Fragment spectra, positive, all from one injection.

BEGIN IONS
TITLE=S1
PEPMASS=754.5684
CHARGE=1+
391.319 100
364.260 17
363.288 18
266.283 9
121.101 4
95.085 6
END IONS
C43H80NO7P, seen as [M+H]+: PE O-38:4. It comes off at 3584 s.
Peak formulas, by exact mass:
95.085: C7H11+
121.101: C9H13+
266.283: C18H36N+
363.288: C23H39O3+
364.260: C18H39NO4P+
391.319: C25H43O3+

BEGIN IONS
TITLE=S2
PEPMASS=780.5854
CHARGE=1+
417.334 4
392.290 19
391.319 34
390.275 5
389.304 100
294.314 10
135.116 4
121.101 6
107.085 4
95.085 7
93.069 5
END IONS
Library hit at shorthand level: PE O-40:5 | C45H82NO7P | [M+H]+. Sum composition; the individual chains are not resolved. It comes off at 3638 s.
Peak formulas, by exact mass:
93.069: C7H9+
95.085: C7H11+
107.085: C8H11+
121.101: C9H13+
135.116: C10H15+
294.314: C20H40N+
389.304: C25H41O3+
391.319: C25H43O3+
392.290: C20H43NO4P+
417.334: C27H45O3+

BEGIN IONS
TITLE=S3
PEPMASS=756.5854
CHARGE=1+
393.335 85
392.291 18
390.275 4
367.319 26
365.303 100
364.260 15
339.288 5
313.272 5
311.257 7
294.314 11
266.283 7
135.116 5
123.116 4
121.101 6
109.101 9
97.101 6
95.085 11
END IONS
C43H82NO7P, [M+H]+: PE O-38:3 or an isomer (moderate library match). Only the total of carbons and double bonds is known. It comes off at 3722 s.
Peak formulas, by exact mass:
95.085: C7H11+
97.101: C7H13+
109.101: C8H13+
121.101: C9H13+
123.116: C9H15+
135.116: C10H15+
294.314: C20H40N+
339.288: C21H39O3+
365.303: C23H41O3+
367.319: C23H43O3+
390.275: C20H41NO4P+
392.291: C20H43NO4P+
393.335: C25H45O3+

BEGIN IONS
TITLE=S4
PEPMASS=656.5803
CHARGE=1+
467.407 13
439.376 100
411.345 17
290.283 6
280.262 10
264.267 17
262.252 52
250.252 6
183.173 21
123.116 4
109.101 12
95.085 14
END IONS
Level 4: C39H78NO6+. It comes off at 3912 s.
Peak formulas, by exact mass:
95.085: C7H11+
109.101: C8H13+
123.116: C9H15+
183.173: C12H23O+
250.252: C17H32N+
262.252: C18H32N+
264.267: C18H34N+
280.262: C18H34NO+
290.283: C20H36N+
411.345: C25H47O4+
439.376: C27H51O4+
467.407: C29H55O4+

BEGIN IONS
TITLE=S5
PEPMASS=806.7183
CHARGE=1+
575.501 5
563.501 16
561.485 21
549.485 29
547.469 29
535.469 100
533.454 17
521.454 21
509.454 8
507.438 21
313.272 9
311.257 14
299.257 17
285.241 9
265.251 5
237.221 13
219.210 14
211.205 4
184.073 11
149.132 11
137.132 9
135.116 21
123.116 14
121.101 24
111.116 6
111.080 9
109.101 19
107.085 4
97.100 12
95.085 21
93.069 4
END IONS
Lipid: TG 47:2 (C50H92O6, [M+NH4]+). Only the total of carbons and double bonds is known. It comes off at 4215 s.
Peak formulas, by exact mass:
93.069: C7H9+
95.085: C7H11+
97.100: C7H13+
107.085: C8H11+
109.101: C8H13+
111.080: C7H11O+
111.116: C8H15+
121.101: C9H13+
123.116: C9H15+
135.116: C10H15+
137.132: C10H17+
149.132: C11H17+
211.205: C14H27O+
219.210: C16H27+
237.221: C16H29O+
265.251: C18H33O+
285.241: C17H33O3+
299.257: C18H35O3+
311.257: C19H35O3+
313.272: C19H37O3+
507.438: C32H59O4+
509.454: C32H61O4+
521.454: C33H61O4+
533.454: C34H61O4+
535.469: C34H63O4+
547.469: C35H63O4+
549.485: C35H65O4+
561.485: C36H65O4+
563.501: C36H67O4+
575.501: C37H67O4+

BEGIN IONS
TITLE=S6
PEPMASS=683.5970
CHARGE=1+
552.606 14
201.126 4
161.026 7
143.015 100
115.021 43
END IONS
No confident match or formula. It comes off at 4220 s.

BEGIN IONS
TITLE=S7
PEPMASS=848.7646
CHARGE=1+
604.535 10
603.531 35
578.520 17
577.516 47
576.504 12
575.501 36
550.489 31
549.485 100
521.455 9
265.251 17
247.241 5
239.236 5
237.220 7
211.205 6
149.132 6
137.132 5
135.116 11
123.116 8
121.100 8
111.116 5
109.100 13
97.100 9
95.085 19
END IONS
Level 3: TG 50:2 | C53H98O6 | [M+NH4]+. It comes off at 4276 s.
Peak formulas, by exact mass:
95.085: C7H11+
97.100: C7H13+
109.100: C8H13+
111.116: C8H15+
121.100: C9H13+
123.116: C9H15+
135.116: C10H15+
137.132: C10H17+
149.132: C11H17+
211.205: C14H27O+
237.220: C16H29O+
239.236: C16H31O+
247.241: C18H31+
265.251: C18H33O+
521.455: C33H61O4+
549.485: C35H65O4+
575.501: C37H67O4+
577.516: C37H69O4+
603.531: C39H71O4+

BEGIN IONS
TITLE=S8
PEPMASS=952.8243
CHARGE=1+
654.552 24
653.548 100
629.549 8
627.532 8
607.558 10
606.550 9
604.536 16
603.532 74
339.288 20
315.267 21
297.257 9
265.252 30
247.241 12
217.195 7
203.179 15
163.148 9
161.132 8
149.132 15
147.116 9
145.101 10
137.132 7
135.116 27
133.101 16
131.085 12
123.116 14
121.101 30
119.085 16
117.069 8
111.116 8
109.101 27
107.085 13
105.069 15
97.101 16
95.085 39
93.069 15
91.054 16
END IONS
Level 3: TG 58:6 | C61H106O6 | [M+NH4]+. It comes off at 4312 s.
Peak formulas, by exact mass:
91.054: C7H7+
93.069: C7H9+
95.085: C7H11+
97.101: C7H13+
105.069: C8H9+
107.085: C8H11+
109.101: C8H13+
111.116: C8H15+
117.069: C9H9+
119.085: C9H11+
121.101: C9H13+
123.116: C9H15+
131.085: C10H11+
133.101: C10H13+
135.116: C10H15+
137.132: C10H17+
145.101: C11H13+
147.116: C11H15+
149.132: C11H17+
161.132: C12H17+
163.148: C12H19+
203.179: C15H23+
217.195: C16H25+
247.241: C18H31+
265.252: C18H33O+
297.257: C22H33+
315.267: C22H35O+
339.288: C21H39O3+
603.532: C39H71O4+
627.532: C41H71O4+
629.549: C41H73O4+
653.548: C43H73O4+

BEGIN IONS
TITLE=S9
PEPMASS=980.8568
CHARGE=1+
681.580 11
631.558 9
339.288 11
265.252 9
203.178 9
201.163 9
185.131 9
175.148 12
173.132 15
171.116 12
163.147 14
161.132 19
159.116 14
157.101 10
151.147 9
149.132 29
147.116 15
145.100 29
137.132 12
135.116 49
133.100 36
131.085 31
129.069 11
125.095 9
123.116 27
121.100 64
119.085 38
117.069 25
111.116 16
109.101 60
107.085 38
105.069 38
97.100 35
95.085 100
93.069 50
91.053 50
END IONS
C63H110O6, [M+NH4]+: TG 60:6 or an isomer (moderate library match). Only the total of carbons and double bonds is known. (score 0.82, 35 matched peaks). It comes off at 4357 s.
Peak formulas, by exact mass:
91.053: C7H7+
93.069: C7H9+
95.085: C7H11+
97.100: C7H13+
105.069: C8H9+
107.085: C8H11+
109.101: C8H13+
111.116: C8H15+
117.069: C9H9+
119.085: C9H11+
121.100: C9H13+
123.116: C9H15+
131.085: C10H11+
133.100: C10H13+
135.116: C10H15+
137.132: C10H17+
145.100: C11H13+
147.116: C11H15+
149.132: C11H17+
151.147: C11H19+
159.116: C12H15+
161.132: C12H17+
163.147: C12H19+
171.116: C13H15+
175.148: C13H19+
201.163: C15H21+
203.178: C15H23+
265.252: C18H33O+
339.288: C21H39O3+
681.580: C45H77O4+

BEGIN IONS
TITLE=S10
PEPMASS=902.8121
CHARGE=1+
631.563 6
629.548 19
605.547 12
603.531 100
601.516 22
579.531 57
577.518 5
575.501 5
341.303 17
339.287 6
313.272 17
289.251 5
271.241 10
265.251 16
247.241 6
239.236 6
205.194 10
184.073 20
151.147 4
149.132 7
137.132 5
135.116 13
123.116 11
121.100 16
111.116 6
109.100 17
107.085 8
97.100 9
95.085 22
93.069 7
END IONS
[M+NH4]+ of TG 54:3, C57H104O6 (rule-based lipid annotation). Sum composition; the individual chains are not resolved. It comes off at 4358 s.
Peak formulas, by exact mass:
93.069: C7H9+
95.085: C7H11+
97.100: C7H13+
107.085: C8H11+
109.100: C8H13+
111.116: C8H15+
121.100: C9H13+
123.116: C9H15+
135.116: C10H15+
137.132: C10H17+
149.132: C11H17+
151.147: C11H19+
205.194: C15H25+
239.236: C16H31O+
247.241: C18H31+
265.251: C18H33O+
271.241: C20H31+
289.251: C20H33O+
313.272: C19H37O3+
339.287: C21H39O3+
341.303: C21H41O3+
575.501: C37H67O4+
577.518: C37H69O4+
579.531: C37H71O4+
601.516: C39H69O4+
603.531: C39H71O4+
605.547: C39H73O4+
629.548: C41H73O4+
631.563: C41H75O4+

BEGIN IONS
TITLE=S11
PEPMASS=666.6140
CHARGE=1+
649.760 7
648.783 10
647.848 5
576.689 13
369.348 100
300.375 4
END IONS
Fragments are those of a cholesteryl ester. Mass fits CE 18:2, C45H76O2, as [M+NH4]+. It comes off at 4395 s.

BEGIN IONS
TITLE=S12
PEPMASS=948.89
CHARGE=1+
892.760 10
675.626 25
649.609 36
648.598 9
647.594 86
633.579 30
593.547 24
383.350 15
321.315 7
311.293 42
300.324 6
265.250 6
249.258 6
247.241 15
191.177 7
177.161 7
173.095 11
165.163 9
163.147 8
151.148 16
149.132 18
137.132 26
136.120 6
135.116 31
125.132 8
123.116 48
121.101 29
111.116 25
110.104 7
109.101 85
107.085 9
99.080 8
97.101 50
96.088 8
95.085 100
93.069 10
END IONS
Level 3: TG 57:1 | C60H114O6 | [M+NH4]+. Only the total of carbons and double bonds is known. It comes off at 4423 s.
Peak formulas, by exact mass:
93.069: C7H9+
95.085: C7H11+
97.101: C7H13+
99.080: C6H11O+
107.085: C8H11+
109.101: C8H13+
111.116: C8H15+
121.101: C9H13+
123.116: C9H15+
125.132: C9H17+
135.116: C10H15+
137.132: C10H17+
149.132: C11H17+
151.148: C11H19+
163.147: C12H19+
165.163: C12H21+
173.095: C12H13O+
247.241: C18H31+
249.258: C18H33+
300.324: C19H42NO+
311.293: C20H39O2+
321.315: C22H41O+
383.350: C24H47O3+
593.547: C38H73O4+
633.579: C41H77O4+
647.594: C42H79O4+
649.609: C42H81O4+
675.626: C44H83O4+

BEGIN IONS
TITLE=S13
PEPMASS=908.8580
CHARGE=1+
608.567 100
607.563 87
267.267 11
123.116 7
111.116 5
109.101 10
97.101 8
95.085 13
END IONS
Lipid: TG 54:0 (C57H110O6, [M+NH4]+). It comes off at 4433 s.
Peak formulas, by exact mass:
95.085: C7H11+
97.101: C7H13+
109.101: C8H13+
111.116: C8H15+
123.116: C9H15+
267.267: C18H35O+
607.563: C39H75O4+

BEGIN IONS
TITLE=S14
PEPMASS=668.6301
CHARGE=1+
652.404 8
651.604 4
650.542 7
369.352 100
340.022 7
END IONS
Level 3: CE 18:1 | C45H78O2 | [M+NH4]+. Double-bond position and branching are not determined. It comes off at 4438 s.
Peak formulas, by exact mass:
651.604: C45H79O2+ (NH3 lost)

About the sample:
Source: Homo sapiens
Mass spectrometer: LTQ Orbitrap Velos
Material: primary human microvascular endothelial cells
Time: 0 h
Treatment: mock infection
Extract: MPLEx chloroform phase (lipids)
Method: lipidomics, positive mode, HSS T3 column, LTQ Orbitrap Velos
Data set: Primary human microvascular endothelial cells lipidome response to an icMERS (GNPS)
